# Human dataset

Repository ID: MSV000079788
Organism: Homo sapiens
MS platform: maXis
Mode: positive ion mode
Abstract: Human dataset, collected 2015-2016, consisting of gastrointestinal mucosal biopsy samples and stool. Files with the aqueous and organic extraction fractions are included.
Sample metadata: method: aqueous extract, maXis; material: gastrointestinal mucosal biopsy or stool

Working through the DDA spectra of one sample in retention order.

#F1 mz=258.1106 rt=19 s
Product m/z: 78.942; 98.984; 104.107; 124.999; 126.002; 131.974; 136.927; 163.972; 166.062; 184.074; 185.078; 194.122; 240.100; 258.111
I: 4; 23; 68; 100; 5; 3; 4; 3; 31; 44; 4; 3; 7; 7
assignment: -; H4O4P+ (loss of C8H17NO2); C5H14NO+ (loss of C3H7O5P); C2H6O4P+ (loss of C6H15NO2); -; -; -; -; C5H13NO3P+ (loss of C3H8O3); C5H15NO4P+ (loss of C3H6O2); -; -; C8H19NO5P+ (loss of H2O); precursor
-> Ion formula C8H21NO6P+; adduct and structure open. Class: Glycerophospholipids. (p = 1.00)

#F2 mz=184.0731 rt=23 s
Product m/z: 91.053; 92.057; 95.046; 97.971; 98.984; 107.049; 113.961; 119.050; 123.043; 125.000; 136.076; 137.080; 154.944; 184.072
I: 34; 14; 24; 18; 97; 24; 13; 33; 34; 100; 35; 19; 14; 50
assignment: -; -; -; -; H4O4P+ (loss of C5H11N); -; -; -; -; C2H6O4P+ (loss of C3H9N); -; -; -; precursor
-> Ion formula C5H15NO4P+; adduct and structure open. (p = 0.99)

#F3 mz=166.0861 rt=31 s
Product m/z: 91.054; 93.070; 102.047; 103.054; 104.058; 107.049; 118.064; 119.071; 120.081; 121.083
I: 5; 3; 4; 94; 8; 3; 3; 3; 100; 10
assignment: C7H7+ benzyl/tropylium; -; -; C8H7+ (loss of CH5NO2); -; -; -; -; C8H10N+ phenylalanine immonium; -
-> Best structure, with high confidence: Phenylalanine, NC(Cc1ccccc1)C(=O)O (C9H11NO2, [M+H]+). Class: Carboxylic acids and derivatives. (p = 0.93).
Possible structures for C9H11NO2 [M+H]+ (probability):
  Phenylalanine, NC(Cc1ccccc1)C(=O)O: 0.93
  something else: 0.07

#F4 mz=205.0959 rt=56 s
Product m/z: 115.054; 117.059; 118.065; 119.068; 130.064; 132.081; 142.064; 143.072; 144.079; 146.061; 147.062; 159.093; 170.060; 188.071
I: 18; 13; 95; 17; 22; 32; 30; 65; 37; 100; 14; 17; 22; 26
assignment: C9H7+ (loss of C2H6N2O2); -; C8H8N+ (loss of C3H5NO2); -; C9H8N+ indolylmethyl (quinolinium); C9H10N+ (loss of C2H3NO2); C10H8N+ (loss of CH5NO2); -; C10H10N+ (loss of CH3NO2); C9H8NO+ (loss of C2H5NO); -; C10H11N2+ tryptophan immonium; C11H8NO+ (loss of H2O + NH3); C11H10NO2+ (loss of NH3)
-> Putatively Tryptophan (C11H12N2O2, [M+H]+): NC(Cc1c[nH]c2ccccc12)C(=O)O. Belongs to Organoheterocyclic compounds / Indoles and derivatives.

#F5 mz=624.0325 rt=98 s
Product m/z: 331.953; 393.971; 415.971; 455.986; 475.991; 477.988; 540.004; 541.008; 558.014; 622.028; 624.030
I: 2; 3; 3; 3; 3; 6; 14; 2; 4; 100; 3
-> Unassigned.

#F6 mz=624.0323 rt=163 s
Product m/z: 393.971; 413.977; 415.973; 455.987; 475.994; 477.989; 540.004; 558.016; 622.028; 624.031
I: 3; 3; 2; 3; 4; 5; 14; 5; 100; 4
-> No confident match or formula.

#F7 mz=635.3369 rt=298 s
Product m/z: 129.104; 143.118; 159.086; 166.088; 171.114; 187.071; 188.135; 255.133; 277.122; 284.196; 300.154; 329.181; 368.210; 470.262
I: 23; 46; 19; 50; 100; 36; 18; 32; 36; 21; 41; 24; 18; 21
assignment: -; C7H15N2O+; -; -; C8H15N2O2+; -; -; -; C19H17O2+; C14H26N3O3+; C13H22N3O5+; -; -; -
-> Ion C30H47N6O9+, likely [M+H]+ of C30H46N6O9; structure open. (p = 0.93)

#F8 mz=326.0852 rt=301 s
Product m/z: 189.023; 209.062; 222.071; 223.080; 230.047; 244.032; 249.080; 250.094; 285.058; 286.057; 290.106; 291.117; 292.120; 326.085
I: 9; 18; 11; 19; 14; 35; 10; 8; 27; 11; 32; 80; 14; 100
assignment: C10H6ClN2+ (loss of C8H8FN); -; C15H9FN+ (loss of C3H5ClN2); -; C12H9ClN3+ (loss of C6H5F); C14H8ClFN+ (loss of C4H6N2); C16H10FN2+ (loss of C2H4ClN); -; C16H11ClFN2+ (loss of C2H3N); -; C18H13FN3+ (loss of HCl); -; -; precursor
-> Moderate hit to Midazolam, Cc1ncc2n1-c1ccc(Cl)cc1C(c1ccccc1F)=NC2; C18H13ClFN3 as [M+H]+. The formula is firmer than the structure.

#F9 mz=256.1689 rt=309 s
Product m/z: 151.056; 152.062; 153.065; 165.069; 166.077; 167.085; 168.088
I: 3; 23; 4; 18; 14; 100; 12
assignment: -; -; -; -; -; C13H11+ (loss of C4H11NO); -
-> Ion formula C17H22NO+; adduct and structure open. Class: Benzene and substituted derivatives. (p = 1.00)

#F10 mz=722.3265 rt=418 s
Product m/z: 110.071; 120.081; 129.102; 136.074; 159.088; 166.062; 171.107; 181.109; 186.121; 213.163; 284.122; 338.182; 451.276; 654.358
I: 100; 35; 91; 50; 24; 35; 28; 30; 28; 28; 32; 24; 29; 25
assignment: -; -; C6H13N2O+; -; C5H11N4O2+; -; -; -; -; -; -; -; -; -
-> Formula only (level 4): C37H45F2N7O4S, [M+H]+.

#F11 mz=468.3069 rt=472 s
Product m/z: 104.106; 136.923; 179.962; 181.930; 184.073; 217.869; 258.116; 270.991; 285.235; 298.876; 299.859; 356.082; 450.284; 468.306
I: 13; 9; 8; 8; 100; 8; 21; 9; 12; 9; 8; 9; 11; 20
assignment: C5H14NO+; -; -; -; C5H15NO4P+; -; -; -; -; -; -; -; -; precursor
-> Fragments are those of a lysophosphatidylcholine. Mass fits LPC 14:0, C22H46NO7P, as [M+H]+.

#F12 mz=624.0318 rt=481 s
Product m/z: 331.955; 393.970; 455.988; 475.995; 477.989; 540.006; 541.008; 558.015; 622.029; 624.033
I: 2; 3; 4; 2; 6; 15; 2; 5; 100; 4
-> Not annotated.
